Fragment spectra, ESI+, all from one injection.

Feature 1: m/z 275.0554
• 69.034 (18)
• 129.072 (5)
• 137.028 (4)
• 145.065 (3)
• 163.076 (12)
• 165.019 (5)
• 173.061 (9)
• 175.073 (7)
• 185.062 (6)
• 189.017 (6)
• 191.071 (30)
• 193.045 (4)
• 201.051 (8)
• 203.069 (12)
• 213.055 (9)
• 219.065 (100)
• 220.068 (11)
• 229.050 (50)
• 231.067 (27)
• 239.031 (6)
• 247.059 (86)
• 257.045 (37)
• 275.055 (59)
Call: Ion C14H11O6+, likely [M+H]+ of C14H10O6; structure open. (p = 0.71). RT 1.4 min.
Possible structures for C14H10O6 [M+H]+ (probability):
  3,4,8,9-tetrahydroxy-1-methylbenzo[c]chromen-6-one, Cc1cc(O)c(O)c2oc(=O)c3cc(O)c(O)cc3c12, p=0.06
  3,4,9,10-tetrahydroxy-8-methylbenzo[c]chromen-6-one, Cc1cc2c(=O)oc3c(O)c(O)ccc3c2c(O)c1O, p=0.04
  1,2,3-trihydroxy-6-methoxyxanthen-9-one, COc1ccc2c(=O)c3c(O)c(O)c(O)cc3oc2c1, p=0.04
  something else, p=0.86
Peak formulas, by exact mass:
  69.034 C4H5O+
  165.019 C8H5O4+
  173.061 C11H9O2+
  175.073 C11H11O2+
  191.071 C11H11O3+
  203.069 C12H11O3+
  213.055 C13H9O3+
  219.065 C12H11O4+
  229.050 C13H9O4+
  231.067 C13H11O4+
  247.059 C13H11O5+
  257.045 C14H9O5+
  275.055 C14H11O6+ (precursor)

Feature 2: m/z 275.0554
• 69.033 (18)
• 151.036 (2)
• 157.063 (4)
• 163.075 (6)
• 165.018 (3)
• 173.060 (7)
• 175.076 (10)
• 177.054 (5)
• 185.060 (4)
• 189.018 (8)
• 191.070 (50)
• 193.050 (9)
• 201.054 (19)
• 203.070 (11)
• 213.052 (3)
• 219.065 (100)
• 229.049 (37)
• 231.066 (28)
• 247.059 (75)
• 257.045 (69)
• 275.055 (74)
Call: Ion C14H11O6+, likely [M+H]+ of C14H10O6; structure open. (p = 0.71). RT 1.4 min.
Possible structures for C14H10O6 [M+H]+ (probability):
  3,4,8,9-tetrahydroxy-1-methylbenzo[c]chromen-6-one, Cc1cc(O)c(O)c2oc(=O)c3cc(O)c(O)cc3c12, p=0.06
  3,4,9,10-tetrahydroxy-8-methylbenzo[c]chromen-6-one, Cc1cc2c(=O)oc3c(O)c(O)ccc3c2c(O)c1O, p=0.04
  1,2,3-trihydroxy-6-methoxyxanthen-9-one, COc1ccc2c(=O)c3c(O)c(O)c(O)cc3oc2c1, p=0.04
  something else, p=0.86
Peak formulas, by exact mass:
  69.033 C4H5O+
  157.063 C11H9O+
  173.060 C11H9O2+
  175.076 C11H11O2+
  177.054 C10H9O3+
  191.070 C11H11O3+
  193.050 C10H9O4+
  201.054 C12H9O3+
  203.070 C12H11O3+
  219.065 C12H11O4+
  229.049 C13H9O4+
  231.066 C13H11O4+
  247.059 C13H11O5+
  257.045 C14H9O5+
  275.055 C14H11O6+ (precursor)

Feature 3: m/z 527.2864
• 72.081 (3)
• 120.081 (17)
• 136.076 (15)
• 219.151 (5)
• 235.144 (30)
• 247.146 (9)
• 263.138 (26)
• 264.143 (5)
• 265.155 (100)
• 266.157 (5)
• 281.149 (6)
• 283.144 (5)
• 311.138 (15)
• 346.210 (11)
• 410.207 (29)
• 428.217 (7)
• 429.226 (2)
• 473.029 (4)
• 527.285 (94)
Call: Ion C28H39N4O6+, likely [M+H]+ of C28H38N4O6; structure open. (p = 1.00). RT 2.3 min.
Possible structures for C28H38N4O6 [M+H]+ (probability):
  CC(C)C(N)C(=O)NC(Cc1ccc(O)cc1)C(=O)NC(Cc1ccccc1)C(=O)NC(C(=O)O)C(C)C (in silico), p=0.18
  something else, p=0.82
Peak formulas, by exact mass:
  120.081 C8H10N+
  136.076 C8H10NO+
  235.144 C13H19N2O2+
  263.138 C14H19N2O3+
  281.149 C14H21N2O4+
  346.210 C19H28N3O3+
  410.207 C23H28N3O4+
  428.217 C23H30N3O5+
  527.285 C28H39N4O6+ (precursor)

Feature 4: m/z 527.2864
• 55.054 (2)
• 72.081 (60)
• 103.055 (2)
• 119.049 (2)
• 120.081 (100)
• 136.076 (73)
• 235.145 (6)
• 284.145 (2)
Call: Ion formula C28H39N4O6+; adduct and structure open. Class: Polypeptides. (p = 1.00). RT 2.3 min.
Peak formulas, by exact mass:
  72.081 C4H10N+
  120.081 C8H10N+
  136.076 C8H10NO+

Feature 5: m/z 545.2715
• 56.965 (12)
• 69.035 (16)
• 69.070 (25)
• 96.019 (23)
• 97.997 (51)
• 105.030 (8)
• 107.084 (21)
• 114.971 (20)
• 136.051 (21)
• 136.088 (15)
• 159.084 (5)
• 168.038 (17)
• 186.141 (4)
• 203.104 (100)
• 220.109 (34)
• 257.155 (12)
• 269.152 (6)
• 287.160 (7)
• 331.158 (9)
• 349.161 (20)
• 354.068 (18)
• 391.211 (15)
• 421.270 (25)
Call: No annotation. RT 2.5 min.

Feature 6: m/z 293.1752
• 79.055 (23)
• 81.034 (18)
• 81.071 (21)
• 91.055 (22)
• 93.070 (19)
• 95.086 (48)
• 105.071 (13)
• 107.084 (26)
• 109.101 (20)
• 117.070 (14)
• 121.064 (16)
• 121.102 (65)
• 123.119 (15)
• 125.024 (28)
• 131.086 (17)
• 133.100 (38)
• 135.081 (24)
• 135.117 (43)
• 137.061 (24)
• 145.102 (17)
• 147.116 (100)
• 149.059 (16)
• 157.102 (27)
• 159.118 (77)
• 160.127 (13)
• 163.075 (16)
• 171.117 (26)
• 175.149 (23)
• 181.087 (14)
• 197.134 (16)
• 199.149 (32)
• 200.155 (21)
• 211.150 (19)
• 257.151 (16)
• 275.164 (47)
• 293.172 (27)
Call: Ion formula C17H25O4+; adduct and structure open. (p = 1.00). RT 2.5 min.
Peak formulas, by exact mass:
  79.055 C6H7+
  81.034 C5H5O+
  81.071 C6H9+
  91.055 C7H7+
  93.070 C7H9+
  95.086 C7H11+
  105.071 C8H9+
  107.084 C8H11+
  109.101 C8H13+
  117.070 C9H9+
  121.064 C8H9O+
  121.102 C9H13+
  125.024 C6H5O3+
  131.086 C10H11+
  133.100 C10H13+
  135.081 C9H11O+
  135.117 C10H15+
  137.061 C8H9O2+
  145.102 C11H13+
  147.116 C11H15+
  149.059 C9H9O2+
  157.102 C12H13+
  159.118 C12H15+
  163.075 C10H11O2+
  171.117 C13H15+
  175.149 C13H19+
  181.087 C10H13O3+
  197.134 C15H17+
  199.149 C15H19+
  211.150 C16H19+
  257.151 C17H21O2+
  275.164 C17H23O3+
  293.172 C17H25O4+ (precursor)

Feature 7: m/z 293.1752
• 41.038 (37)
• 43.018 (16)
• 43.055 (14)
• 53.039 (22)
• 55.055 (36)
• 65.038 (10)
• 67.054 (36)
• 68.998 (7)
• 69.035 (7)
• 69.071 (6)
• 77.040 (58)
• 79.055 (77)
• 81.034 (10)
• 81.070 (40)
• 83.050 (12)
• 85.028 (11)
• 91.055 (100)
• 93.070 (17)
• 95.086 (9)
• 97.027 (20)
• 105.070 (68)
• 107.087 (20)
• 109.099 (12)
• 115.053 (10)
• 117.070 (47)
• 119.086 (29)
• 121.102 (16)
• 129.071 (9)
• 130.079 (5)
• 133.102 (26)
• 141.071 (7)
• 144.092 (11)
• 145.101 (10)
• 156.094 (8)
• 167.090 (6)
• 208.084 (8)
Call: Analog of 3-methylidene-4-[(E)-3-methyl-4-(4-methyl-5-oxooxolan-2-yl)but-2-enyl]oxolan-2-one (C=C1C(=O)OCC1CC=C(C)CC1CC(C)C(=O)O1); mass difference +28.0313, +C2H4. Ion C17H25O4+, neutral C17H24O4. Treat the relationship as a lead only. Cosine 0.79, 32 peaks. RT 2.5 min.
Peak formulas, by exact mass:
  41.038 C3H5+
  43.018 C2H3O+
  43.055 C3H7+
  53.039 C4H5+
  55.055 C4H7+
  65.038 C5H5+
  67.054 C5H7+
  69.035 C4H5O+
  69.071 C5H9+
  77.040 C6H5+
  79.055 C6H7+
  81.070 C6H9+
  91.055 C7H7+
  93.070 C7H9+
  95.086 C7H11+
  105.070 C8H9+
  107.087 C8H11+
  109.099 C8H13+
  115.053 C9H7+
  117.070 C9H9+
  119.086 C9H11+
  121.102 C9H13+
  129.071 C10H9+
  133.102 C10H13+
  141.071 C11H9+
  145.101 C11H13+

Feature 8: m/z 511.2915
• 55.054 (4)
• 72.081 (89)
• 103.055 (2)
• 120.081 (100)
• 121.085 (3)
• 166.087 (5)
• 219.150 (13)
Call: Ion formula C28H39N4O5+; adduct and structure open. (p = 0.96). RT 2.5 min.
Peak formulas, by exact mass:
  55.054 C4H7+
  72.081 C4H10N+
  120.081 C8H10N+
  166.087 C9H12NO2+
  219.150 C13H19N2O+

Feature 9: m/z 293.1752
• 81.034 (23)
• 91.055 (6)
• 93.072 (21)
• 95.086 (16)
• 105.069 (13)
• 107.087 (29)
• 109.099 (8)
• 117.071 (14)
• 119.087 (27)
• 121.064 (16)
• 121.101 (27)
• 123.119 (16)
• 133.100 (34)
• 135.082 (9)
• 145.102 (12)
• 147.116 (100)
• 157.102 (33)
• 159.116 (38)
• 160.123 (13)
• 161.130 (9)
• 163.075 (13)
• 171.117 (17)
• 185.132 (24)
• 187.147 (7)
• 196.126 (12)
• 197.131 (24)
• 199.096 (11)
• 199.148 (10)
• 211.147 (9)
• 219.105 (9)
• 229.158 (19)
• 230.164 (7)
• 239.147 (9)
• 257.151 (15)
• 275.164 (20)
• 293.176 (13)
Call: Ion formula C17H25O4+; adduct and structure open. (p = 0.99). RT 2.5 min.
Peak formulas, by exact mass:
  81.034 C5H5O+
  91.055 C7H7+
  93.072 C7H9+
  95.086 C7H11+
  105.069 C8H9+
  107.087 C8H11+
  109.099 C8H13+
  117.071 C9H9+
  121.064 C8H9O+
  121.101 C9H13+
  133.100 C10H13+
  135.082 C9H11O+
  145.102 C11H13+
  147.116 C11H15+
  157.102 C12H13+
  159.116 C12H15+
  161.130 C12H17+
  163.075 C10H11O2+
  171.117 C13H15+
  185.132 C14H17+
  187.147 C14H19+
  197.131 C15H17+
  199.096 C10H15O4+
  199.148 C15H19+
  211.147 C16H19+
  229.158 C16H21O+
  257.151 C17H21O2+
  275.164 C17H23O3+
  293.176 C17H25O4+ (precursor)

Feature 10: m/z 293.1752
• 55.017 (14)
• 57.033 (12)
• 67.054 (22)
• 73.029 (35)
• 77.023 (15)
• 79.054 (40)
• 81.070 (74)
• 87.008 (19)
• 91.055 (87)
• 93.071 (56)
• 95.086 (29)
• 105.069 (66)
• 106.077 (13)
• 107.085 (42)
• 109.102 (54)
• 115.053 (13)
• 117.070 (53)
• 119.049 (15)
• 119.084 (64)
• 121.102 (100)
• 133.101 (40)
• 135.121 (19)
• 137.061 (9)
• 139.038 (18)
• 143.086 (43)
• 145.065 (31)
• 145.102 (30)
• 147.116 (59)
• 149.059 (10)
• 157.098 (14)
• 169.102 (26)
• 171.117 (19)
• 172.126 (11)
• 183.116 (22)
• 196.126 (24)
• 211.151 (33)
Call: Best ion formula, uncertain: C17H25O4+. (p = 0.86). RT 2.6 min.
Possible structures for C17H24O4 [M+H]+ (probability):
  acetylvalerenolic acid, CC(=O)OC1CC(C)=C2C(C=C(C)C(=O)O)CCC(C)C21, p=0.24
  C=C(C(=O)O)C1CC2=C(C)CCCC2(C)C(OC(C)=O)C1, p=0.04
  C=C1CC=CC(CO)C(=O)CC2C1CC2(C)COC(C)=O, p=0.03
  something else, p=0.69
Peak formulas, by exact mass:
  55.017 C3H3O+
  57.033 C3H5O+
  67.054 C5H7+
  73.029 C3H5O2+
  77.023 C2H5O3+
  79.054 C6H7+
  81.070 C6H9+
  87.008 C3H3O3+
  91.055 C7H7+
  93.071 C7H9+
  95.086 C7H11+
  105.069 C8H9+
  107.085 C8H11+
  109.102 C8H13+
  115.053 C9H7+
  117.070 C9H9+
  119.049 C8H7O+
  119.084 C9H11+
  121.102 C9H13+
  133.101 C10H13+
  137.061 C8H9O2+
  139.038 C7H7O3+
  143.086 C11H11+
  145.065 C10H9O+
  145.102 C11H13+
  147.116 C11H15+
  149.059 C9H9O2+
  171.117 C13H15+
  183.116 C14H15+

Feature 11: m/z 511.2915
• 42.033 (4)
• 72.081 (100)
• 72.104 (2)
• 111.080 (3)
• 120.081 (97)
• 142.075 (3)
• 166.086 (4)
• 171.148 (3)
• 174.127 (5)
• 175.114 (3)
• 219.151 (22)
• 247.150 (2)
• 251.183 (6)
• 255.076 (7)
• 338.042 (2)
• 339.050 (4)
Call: Ion C28H39N4O5+, likely [M+H]+ of C28H38N4O5; structure open. (p = 0.95). RT 2.6 min.
Possible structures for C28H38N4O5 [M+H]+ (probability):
  Bilaid A, CC(C)C(NC(=O)C(N)Cc1ccccc1)C(=O)NC(C(=O)NC(Cc1ccccc1)C(=O)O)C(C)C, p=0.30
  CC(C)C(N)C(=O)NC(C(=O)NC(Cc1ccccc1)C(=O)NC(Cc1ccccc1)C(=O)O)C(C)C (in silico), p=0.05
  CC(C)C(N)C(=O)NC(Cc1ccccc1)C(=O)NC(C(=O)NC(Cc1ccccc1)C(=O)O)C(C)C (in silico), p=0.03
  something else, p=0.62
Peak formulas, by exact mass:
  42.033 C2H4N+
  72.081 C4H10N+
  120.081 C8H10N+
  174.127 C12H16N+
  219.151 C13H19N2O+
  255.076 C14H11N2O3+

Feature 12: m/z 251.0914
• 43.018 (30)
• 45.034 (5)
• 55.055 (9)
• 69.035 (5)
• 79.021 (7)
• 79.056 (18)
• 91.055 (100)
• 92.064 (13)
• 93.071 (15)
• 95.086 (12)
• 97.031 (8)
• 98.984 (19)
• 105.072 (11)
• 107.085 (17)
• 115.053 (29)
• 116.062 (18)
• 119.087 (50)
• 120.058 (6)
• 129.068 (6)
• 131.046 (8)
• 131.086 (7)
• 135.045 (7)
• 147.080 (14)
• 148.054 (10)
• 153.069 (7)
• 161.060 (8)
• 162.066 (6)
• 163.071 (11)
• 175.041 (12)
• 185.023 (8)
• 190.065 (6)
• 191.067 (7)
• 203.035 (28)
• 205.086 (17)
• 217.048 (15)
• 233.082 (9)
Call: Best structure, with high confidence: Citrinin, CC1=C2C(=COC(C)C2C)C(O)=C(C(=O)O)C1=O (C13H14O5, [M+H]+). (p = 0.93). RT 2.6 min.
Possible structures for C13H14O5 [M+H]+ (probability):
  Citrinin, CC1=C2C(=COC(C)C2C)C(O)=C(C(=O)O)C1=O, p=0.93
  something else, p=0.07
Peak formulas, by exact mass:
  43.018 C2H3O+
  45.034 C2H5O+
  55.055 C4H7+
  69.035 C4H5O+
  79.056 C6H7+
  91.055 C7H7+
  93.071 C7H9+
  95.086 C7H11+
  107.085 C8H11+
  115.053 C9H7+
  119.087 C9H11+
  129.068 C10H9+
  131.086 C10H11+
  135.045 C8H7O2+
  147.080 C10H11O+
  153.069 C12H9+
  161.060 C10H9O2+
  203.035 C11H7O4+
  205.086 C12H13O3+
  217.048 C12H9O4+
  233.082 C13H13O4+

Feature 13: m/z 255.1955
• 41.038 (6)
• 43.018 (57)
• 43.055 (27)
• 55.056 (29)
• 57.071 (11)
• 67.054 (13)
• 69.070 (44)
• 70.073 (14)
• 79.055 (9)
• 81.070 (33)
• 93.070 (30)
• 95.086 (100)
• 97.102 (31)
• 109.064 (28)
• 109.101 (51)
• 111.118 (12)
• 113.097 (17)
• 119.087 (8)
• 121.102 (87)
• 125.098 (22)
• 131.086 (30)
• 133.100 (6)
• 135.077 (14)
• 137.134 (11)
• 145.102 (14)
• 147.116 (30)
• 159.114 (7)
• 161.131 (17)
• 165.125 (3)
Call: Ion C15H27O3+, likely [M+H]+ of C15H26O3; structure open. (p = 0.91). RT 2.6 min.
Peak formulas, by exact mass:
  41.038 C3H5+
  43.018 C2H3O+
  43.055 C3H7+
  55.056 C4H7+
  57.071 C4H9+
  67.054 C5H7+
  69.070 C5H9+
  79.055 C6H7+
  81.070 C6H9+
  93.070 C7H9+
  95.086 C7H11+
  97.102 C7H13+
  109.064 C7H9O+
  109.101 C8H13+
  111.118 C8H15+
  113.097 C7H13O+
  119.087 C9H11+
  121.102 C9H13+
  131.086 C10H11+
  133.100 C10H13+
  137.134 C10H17+
  161.131 C12H17+

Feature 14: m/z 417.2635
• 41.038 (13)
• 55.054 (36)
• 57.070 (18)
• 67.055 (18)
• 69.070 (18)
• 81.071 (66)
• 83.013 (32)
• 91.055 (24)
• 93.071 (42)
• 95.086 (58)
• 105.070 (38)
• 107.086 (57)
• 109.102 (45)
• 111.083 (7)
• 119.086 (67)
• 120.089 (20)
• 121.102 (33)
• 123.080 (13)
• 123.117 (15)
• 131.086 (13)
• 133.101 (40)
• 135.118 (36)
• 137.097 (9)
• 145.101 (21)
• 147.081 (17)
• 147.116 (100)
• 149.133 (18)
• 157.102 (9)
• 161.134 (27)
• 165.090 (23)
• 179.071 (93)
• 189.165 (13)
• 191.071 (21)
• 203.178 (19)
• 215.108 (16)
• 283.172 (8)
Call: Best ion formula, uncertain: C25H37O5+. (p = 0.70). RT 2.6 min.
Possible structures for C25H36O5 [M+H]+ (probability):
  CC(=CCC1(C)C(=O)C(C)=C(O)C(C(=O)O)=C1C)CCC=C(C)CCC1OC1(C)C, p=0.09
  CC1=C2OC3(CC2(C)C(C)=C(C(=O)O)C1=O)C(C)CCC1C(C)(C)C(O)CCC13C, p=0.06
  COC(=O)C1=C(C)C2(C)CC3C(C)(CCC4C(C)(C)C(O)CCC43C)C(C1=O)C2=O, p=0.04
  something else, p=0.81
Peak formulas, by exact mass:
  41.038 C3H5+
  55.054 C4H7+
  57.070 C4H9+
  67.055 C5H7+
  69.070 C5H9+
  81.071 C6H9+
  83.013 C4H3O2+
  91.055 C7H7+
  93.071 C7H9+
  95.086 C7H11+
  105.070 C8H9+
  107.086 C8H11+
  109.102 C8H13+
  119.086 C9H11+
  121.102 C9H13+
  123.080 C8H11O+
  123.117 C9H15+
  131.086 C10H11+
  133.101 C10H13+
  135.118 C10H15+
  137.097 C9H13O+
  145.101 C11H13+
  147.081 C10H11O+
  147.116 C11H15+
  149.133 C11H17+
  157.102 C12H13+
  165.090 C10H13O2+
  179.071 C10H11O3+
  189.165 C14H21+
  191.071 C11H11O3+
  203.178 C15H23+
  215.108 C14H15O2+

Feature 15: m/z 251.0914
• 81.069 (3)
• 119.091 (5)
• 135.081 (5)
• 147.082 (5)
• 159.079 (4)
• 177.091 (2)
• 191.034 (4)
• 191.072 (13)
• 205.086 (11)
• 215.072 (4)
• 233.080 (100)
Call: Best structure, with high confidence: Citrinin, CC1=C2C(=COC(C)C2C)C(=O)C(C(=O)O)=C1O (C13H14O5, [M+H]+). (p = 0.95). RT 2.6 min.
Possible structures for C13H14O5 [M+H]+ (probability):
  Citrinin, CC1=C2C(=COC(C)C2C)C(=O)C(C(=O)O)=C1O, p=0.95
  something else, p=0.05
Peak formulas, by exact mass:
  135.081 C9H11O+
  191.072 C11H11O3+
  205.086 C12H13O3+
  215.072 C13H11O3+
  233.080 C13H13O4+

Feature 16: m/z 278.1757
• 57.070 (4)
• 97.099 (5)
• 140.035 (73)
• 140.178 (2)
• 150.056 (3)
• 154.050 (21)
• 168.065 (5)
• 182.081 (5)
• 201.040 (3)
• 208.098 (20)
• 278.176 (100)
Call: Tentative: 2-hydroxy-6,6a,8,10-tetramethyl-6,7,8,9,10,10a-hexahydroisochromeno[4,3-c]pyridin-1-one (C16H23NO3, [M+H]+), C1C(C)CC2(C)C(C)Oc3ccn(O)c(=O)c3C2C1C, or a close isomer. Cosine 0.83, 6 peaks. RT 2.6 min.
Peak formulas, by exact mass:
  140.035 C6H6NO3+
  150.056 C8H8NO2+
  154.050 C7H8NO3+
  168.065 C8H10NO3+
  182.081 C9H12NO3+
  208.098 C11H14NO3+
  278.176 C16H24NO3+ (precursor)

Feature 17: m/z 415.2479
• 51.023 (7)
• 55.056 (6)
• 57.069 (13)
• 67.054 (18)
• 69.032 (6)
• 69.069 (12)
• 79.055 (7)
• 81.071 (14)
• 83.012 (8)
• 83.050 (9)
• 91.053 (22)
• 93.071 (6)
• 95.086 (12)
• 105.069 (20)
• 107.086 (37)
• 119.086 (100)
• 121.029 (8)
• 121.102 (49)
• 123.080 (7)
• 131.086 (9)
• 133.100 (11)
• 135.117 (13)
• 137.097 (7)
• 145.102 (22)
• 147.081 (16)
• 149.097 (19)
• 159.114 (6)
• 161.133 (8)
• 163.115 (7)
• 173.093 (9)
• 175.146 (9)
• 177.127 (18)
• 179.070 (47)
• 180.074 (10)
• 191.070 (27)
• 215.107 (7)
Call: Ion C25H35O5+, likely [M+H]+ of C25H34O5; structure open. (p = 0.95). RT 2.6 min.
Possible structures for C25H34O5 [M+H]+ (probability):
  CC1=C2OC3(CC2(C)C(C)=C(C(=O)O)C1=O)C(C)CCC1C(C)(C)C(=O)CCC13C, p=0.21
  something else, p=0.79
Peak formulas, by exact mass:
  51.023 C4H3+
  55.056 C4H7+
  57.069 C4H9+
  67.054 C5H7+
  69.032 C4H5O+
  69.069 C5H9+
  79.055 C6H7+
  81.071 C6H9+
  83.012 C4H3O2+
  83.050 C5H7O+
  91.053 C7H7+
  93.071 C7H9+
  95.086 C7H11+
  105.069 C8H9+
  107.086 C8H11+
  119.086 C9H11+
  121.029 C7H5O2+
  121.102 C9H13+
  123.080 C8H11O+
  131.086 C10H11+
  133.100 C10H13+
  135.117 C10H15+
  137.097 C9H13O+
  145.102 C11H13+
  147.081 C10H11O+
  149.097 C10H13O+
  161.133 C12H17+
  175.146 C13H19+
  177.127 C12H17O+
  179.070 C10H11O3+
  191.070 C11H11O3+
  215.107 C14H15O2+

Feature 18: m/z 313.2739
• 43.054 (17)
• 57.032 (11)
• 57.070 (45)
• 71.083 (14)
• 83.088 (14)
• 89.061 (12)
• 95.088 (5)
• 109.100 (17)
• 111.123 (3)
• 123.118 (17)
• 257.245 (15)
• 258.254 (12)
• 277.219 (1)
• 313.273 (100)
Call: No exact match. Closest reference: MG 14:0 ([M+H-H2O]+ 285.2424), shifted by +28.0313 (+C2H4). Ion formula C19H37O3+. The formula is firmer than the structure. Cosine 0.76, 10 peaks. RT 2.6 min.
Peak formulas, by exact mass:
  57.032 C3H5O+
  57.070 C4H9+
  109.100 C8H13+
  123.118 C9H15+
  257.245 C16H33O2+
  313.273 C19H37O3+ (precursor)

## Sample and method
Source: Penicillium chermesinum
Instrument: 6545 Q-TOF LC/MS
Medium: CY30
Time: 11 days
Genotype: wild type
Extract: diluted in acetonitrile
Strain: DTO 375-B7
Dataset: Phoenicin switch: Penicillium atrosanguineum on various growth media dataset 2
